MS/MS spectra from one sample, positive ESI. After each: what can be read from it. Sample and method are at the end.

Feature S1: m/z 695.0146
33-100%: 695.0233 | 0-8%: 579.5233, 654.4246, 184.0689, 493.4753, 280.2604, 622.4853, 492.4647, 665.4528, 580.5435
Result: No confident match or formula. Observed at 5.1 min.

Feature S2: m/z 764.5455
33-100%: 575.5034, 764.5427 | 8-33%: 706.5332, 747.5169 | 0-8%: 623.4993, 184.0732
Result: Level 3: PG 34:2 | C40H75O10P | [M+NH4]+. Observed at 5.6 min.

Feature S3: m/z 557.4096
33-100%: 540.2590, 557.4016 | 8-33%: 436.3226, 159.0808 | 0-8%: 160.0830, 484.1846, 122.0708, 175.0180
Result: Unassigned. Observed at 2.9 min.

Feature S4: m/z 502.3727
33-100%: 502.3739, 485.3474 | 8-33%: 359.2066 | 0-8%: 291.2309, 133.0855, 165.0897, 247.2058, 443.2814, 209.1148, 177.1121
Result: Ion C27H52NO7+, likely [M+NH4]+ of C27H48O7; structure open. Likely class: Benzene and substituted derivatives. Estimated probability 0.90. Observed at 1.5 min.
Candidates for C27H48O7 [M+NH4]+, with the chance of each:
- 13% CCCCCCC(C)(C)c1ccc(OCCOCCOCCOCCOCCOCCO)cc1
- 12% CCCCCCCCCc1ccc(OCCOCCOCCOCCOCCOCCO)cc1
- 75% other

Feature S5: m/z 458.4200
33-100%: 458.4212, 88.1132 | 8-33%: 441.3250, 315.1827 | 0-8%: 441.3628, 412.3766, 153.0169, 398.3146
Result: Unknown. Observed at 3.4 min.

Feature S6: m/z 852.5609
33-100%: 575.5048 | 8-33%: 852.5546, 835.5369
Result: Fragments: 835.5369 C43H80O13P+, 575.5048 C37H67O4+. Lipid: PI 34:2 (C43H79O13P, [M+NH4]+). Observed at 5.4 min.

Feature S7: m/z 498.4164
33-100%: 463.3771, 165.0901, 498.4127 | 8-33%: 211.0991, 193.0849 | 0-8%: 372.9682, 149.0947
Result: Ion C29H56NO5+, likely [M+NH4]+ of C29H52O5; structure open. Estimated probability 0.98. Observed at 5.4 min.

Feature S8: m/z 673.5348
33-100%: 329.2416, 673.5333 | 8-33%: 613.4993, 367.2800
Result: Unassigned. Observed at 3.3 min.

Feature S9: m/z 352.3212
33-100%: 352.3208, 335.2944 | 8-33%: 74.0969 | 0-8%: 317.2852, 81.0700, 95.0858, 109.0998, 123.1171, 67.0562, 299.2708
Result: Fragment formulas: 335.2944 C22H39O2+, 317.2852 C22H37O+, 81.0700 C6H9+, 74.0969 C4H12N+. The ion is C22H42NO2+. Estimated probability 0.99. Observed at 2.0 min.

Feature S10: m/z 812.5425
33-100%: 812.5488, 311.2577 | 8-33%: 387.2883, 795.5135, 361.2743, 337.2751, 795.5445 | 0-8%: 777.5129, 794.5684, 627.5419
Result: The ion is C44H79NO10P+. Likely class: Glycerophospholipids. Estimated probability 0.94. Observed at 5.0 min.

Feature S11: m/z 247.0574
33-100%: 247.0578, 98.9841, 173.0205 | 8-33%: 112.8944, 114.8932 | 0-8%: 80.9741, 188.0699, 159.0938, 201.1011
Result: Ion C6H16O8P+, likely [M+H]+ of C6H15O8P; structure open. Estimated probability 0.93. Observed at 0.3 min.
Candidates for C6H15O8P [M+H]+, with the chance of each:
- 50% glycero-3-phospho-(1'-glycerol), O=P(O)(OCC(O)CO)OCC(O)CO
- 15% bis(1,3-dihydroxypropan-2-yl) hydrogen phosphate, O=P(O)(OC(CO)CO)OC(CO)CO
- 35% other

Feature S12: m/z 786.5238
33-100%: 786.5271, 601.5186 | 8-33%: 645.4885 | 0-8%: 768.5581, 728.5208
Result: Fragments: 728.5208 C40H75NO8P+, 601.5186 C39H69O4+. phosphatidylserine; PS 36:3; C42H76NO10P; [M+H]+. Observed at 5.6 min.

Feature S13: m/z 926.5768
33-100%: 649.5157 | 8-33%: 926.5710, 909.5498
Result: Ion C49H85NO13P+, likely [M+NH4]+ of C49H81O13P; structure open. Estimated probability 1.00. Observed at 5.4 min.

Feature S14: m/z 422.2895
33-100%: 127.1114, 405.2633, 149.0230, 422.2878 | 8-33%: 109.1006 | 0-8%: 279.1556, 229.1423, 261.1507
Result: Ion C24H40NO5+, likely [M+NH4]+ of C24H36O5; structure open. Likely class: Benzene and substituted derivatives. Estimated probability 0.86. Observed at 1.8 min.

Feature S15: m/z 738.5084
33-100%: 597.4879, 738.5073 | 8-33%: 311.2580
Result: The ion is C41H73NO8P+. Likely class: Glycerophospholipids. Estimated probability 0.98. Observed at 5.8 min.

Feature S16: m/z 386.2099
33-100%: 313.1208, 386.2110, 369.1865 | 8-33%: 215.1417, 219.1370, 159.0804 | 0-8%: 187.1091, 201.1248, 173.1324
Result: No annotation. Observed at 1.1 min.

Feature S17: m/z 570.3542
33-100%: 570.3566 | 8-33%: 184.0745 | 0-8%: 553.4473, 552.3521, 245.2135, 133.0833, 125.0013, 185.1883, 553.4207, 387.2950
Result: Lipid: LPC 22:5 (C30H52NO7P, [M+H]+). Observed at 1.5 min.

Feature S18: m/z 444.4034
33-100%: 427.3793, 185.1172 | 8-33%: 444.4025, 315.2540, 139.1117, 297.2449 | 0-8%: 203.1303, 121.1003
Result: Peaks explained: 427.3793 C26H51O4+, 315.2540 C18H35O4+, 185.1172 C10H17O3+, 139.1117 C9H15O+, 121.1003 C9H13+. Ion C26H54NO4+, likely [M+NH4]+ of C26H50O4; structure open. Likely class: Fatty Acyls. Estimated probability 1.00. Observed at 5.5 min.
Candidates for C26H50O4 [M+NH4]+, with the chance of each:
- 30% Dioctyl sebacate, CCCCCCCCOC(=O)CCCCCCCCC(=O)OCCCCCCCC
- 9% bis (2ethylhexyl) sebacate, CCCCC(CC)COC(=O)CCCCCCCCC(=O)OCC(CC)CCCC
- 7% bis(6-methylheptyl) decanedioate, CC(C)CCCCCOC(=O)CCCCCCCCC(=O)OCCCCCC(C)C
- 54% other

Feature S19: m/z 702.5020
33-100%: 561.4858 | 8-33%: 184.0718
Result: The ion is C38H73NO8P+. Likely class: Glycerophospholipids. Estimated probability 1.00. Observed at 6.0 min.

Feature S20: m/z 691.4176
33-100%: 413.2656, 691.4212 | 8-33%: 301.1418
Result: The ion is C40H60NaO8+. Estimated probability 0.90. Observed at 3.4 min.

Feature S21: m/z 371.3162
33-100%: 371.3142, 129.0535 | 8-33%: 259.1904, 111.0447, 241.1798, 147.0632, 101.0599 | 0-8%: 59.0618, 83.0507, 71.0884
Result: [M+H]+, C22H42O4, C(CC)(CCCC)COC(=O)CCCCC(=O)OCC(CC)CCCC, Di(2-ethylhexyl) adipate [level 2]. Belongs to Fatty Acyls. Observed at 3.4 min.

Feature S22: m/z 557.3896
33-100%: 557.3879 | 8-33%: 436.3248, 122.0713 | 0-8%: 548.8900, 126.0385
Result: Ion C32H53N4O2S+, likely [M]+ of C32H53N4O2S; structure open. Likely class: Diazines. Estimated probability 0.94. Observed at 2.7 min.
Candidates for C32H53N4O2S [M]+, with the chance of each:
- 12% CCCCCCCCC=CCCCCCCCCCC(=O)OCCc1sc[n+](Cc2cnc(C)nc2N)c1C (in silico)
- 8% CCCCCCCCC=CCCCCCCCCCC(=O)Nc1nc(C)ncc1C[n+]1csc(CCO)c1C (in silico)
- 80% other

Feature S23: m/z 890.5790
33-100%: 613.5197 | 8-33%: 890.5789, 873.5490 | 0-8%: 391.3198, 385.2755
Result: [M+NH4]+ of PI 37:4, C46H81O13P (rule-based lipid annotation). Observed at 5.7 min.

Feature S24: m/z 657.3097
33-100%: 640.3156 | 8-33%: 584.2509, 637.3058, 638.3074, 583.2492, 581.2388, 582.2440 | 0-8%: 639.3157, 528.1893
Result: Not annotated. Observed at 2.5 min.

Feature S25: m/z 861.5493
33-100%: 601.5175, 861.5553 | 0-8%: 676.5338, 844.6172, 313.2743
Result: Fragment formulas: 601.5175 C39H69O4+, 313.2743 C19H37O3+. Ion C45H82O13P+, likely [M+H]+ of C45H81O13P; structure open. Likely class: Glycerophospholipids. Estimated probability 0.97. Observed at 5.9 min.

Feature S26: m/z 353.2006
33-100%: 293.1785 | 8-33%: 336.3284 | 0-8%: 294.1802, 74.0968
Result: No confident match or formula. Observed at 1.8 min.

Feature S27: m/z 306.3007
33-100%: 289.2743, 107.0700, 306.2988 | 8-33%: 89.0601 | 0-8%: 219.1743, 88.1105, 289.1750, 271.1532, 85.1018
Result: Ion C17H40NO3+, likely [M+NH4]+ of C17H36O3; structure open. Estimated probability 0.93. Observed at 2.4 min.
Candidates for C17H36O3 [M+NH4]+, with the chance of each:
- 44% 2-(2-tridecoxyethoxy)ethanol, CCCCCCCCCCCCCOCCOCCO
- 3% 2-[2-(11-methyldodecoxy)ethoxy]ethanol, CC(C)CCCCCCCCCCOCCOCCO
- 53% other

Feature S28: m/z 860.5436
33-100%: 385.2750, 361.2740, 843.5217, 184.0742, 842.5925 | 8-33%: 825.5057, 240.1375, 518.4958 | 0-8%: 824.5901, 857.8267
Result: Main product ions: 843.5217 C48H76O10P+, 825.5057 C48H74O9P+, 385.2750 C25H37O3+, 361.2740 C23H37O3+, 240.1375 C16H18NO+, 184.0742 C5H15NO4P+. The ion is C48H79NO10P+. Likely class: Glycerophospholipids. Estimated probability 1.00. Observed at 4.8 min.

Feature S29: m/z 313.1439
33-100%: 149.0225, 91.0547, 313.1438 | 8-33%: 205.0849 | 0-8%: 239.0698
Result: The ion is C19H21O4+. Likely class: Benzene and substituted derivatives. Estimated probability 1.00. Observed at 0.2 min.

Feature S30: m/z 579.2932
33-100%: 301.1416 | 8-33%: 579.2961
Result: The ion is C32H44NaO8+. Estimated probability 0.98. Observed at 1.3 min.

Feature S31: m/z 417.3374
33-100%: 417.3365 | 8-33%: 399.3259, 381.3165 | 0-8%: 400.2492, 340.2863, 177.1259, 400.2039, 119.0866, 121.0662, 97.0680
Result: The ion is C27H45O3+. Likely class: Steroids and steroid derivatives. Estimated probability 0.98. Observed at 1.2 min.
Candidates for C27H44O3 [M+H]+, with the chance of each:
- 34% Calcitriol, C=C1C(=CC=C2CCCC3(C)C2CCC3C(C)CCCC(C)(C)O)CC(O)CC1O
- 18% Secalciferol, C=C1CCC(O)CC1=CC=C1CCCC2(C)C1CCC2C(C)CCC(O)C(C)(C)O
- 9% Tacalcitol, C=C1C(=CC=C2CCCC3(C)C2CCC3C(C)CCC(O)C(C)C)CC(O)CC1O
- 5% 20S,24S-dihydroxycholecalciferol, C=C1CCC(O)CC1=CC=C1CCCC2(C)C1CCC2C(C)(O)CCC(O)C(C)C
- 34% other

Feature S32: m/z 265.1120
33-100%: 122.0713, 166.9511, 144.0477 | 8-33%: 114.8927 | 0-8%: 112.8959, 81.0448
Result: The ion is C12H17N4OS+. Likely class: Diazines. Estimated probability 1.00. Observed at 0.4 min.

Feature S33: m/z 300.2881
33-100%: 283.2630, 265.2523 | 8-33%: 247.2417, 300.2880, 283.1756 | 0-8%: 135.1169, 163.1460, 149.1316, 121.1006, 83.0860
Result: Fragments: 283.2630 C18H35O2+, 265.2523 C18H33O+, 247.2417 C18H31+, 135.1169 C10H15+. The ion is C18H38NO2+. Estimated probability 1.00. Observed at 3.1 min.

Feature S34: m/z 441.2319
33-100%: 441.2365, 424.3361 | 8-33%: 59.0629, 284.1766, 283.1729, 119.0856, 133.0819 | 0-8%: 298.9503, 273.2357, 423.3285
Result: Unassigned. Observed at 1.2 min.

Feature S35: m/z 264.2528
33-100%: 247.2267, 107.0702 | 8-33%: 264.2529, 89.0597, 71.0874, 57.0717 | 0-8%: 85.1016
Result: Assigned ions: 247.2267 C14H31O3+, 107.0702 C4H11O3+, 85.1016 C6H13+. Ion C14H34NO3+, likely [M+NH4]+ of C14H30O3; structure open. Estimated probability 0.93. Observed at 1.3 min.
Candidates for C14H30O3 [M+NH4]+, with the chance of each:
- 42% 2-(2-decoxyethoxy)ethanol, CCCCCCCCCCOCCOCCO
- 5% 2-[2-(8-methylnonoxy)ethoxy]ethanol, CC(C)CCCCCCCOCCOCCO
- 4% 2-[2-(3-methylnonoxy)ethoxy]ethanol, CCCCCCC(C)CCOCCOCCO
- 3% 2-[2-(7-methylnonoxy)ethoxy]ethanol, CCC(C)CCCCCCOCCOCCO
- 46% other

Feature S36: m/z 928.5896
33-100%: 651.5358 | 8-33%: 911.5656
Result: PI 40:6, C49H83O13P, [M+NH4]+; phosphatidylinositol by its class-specific fragments. Observed at 5.9 min.

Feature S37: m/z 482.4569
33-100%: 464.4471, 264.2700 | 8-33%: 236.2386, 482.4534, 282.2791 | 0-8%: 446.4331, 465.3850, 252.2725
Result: ceramide; Cer 30:1;O2; C30H59NO3; [M+H]+. Sum composition; the individual chains are not resolved. Observed at 5.5 min.

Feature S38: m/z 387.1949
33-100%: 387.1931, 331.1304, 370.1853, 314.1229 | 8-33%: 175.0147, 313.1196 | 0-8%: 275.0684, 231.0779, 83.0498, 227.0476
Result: Not annotated. Observed at 0.8 min.

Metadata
Sample: run type: pooled QC; method: positive mode QTOF lipidomics
Dataset: Metabolomics Workbench ST000678 - GNPS - Functional genomics study on Non Alcoholic fatty liver disease (NAFLD)
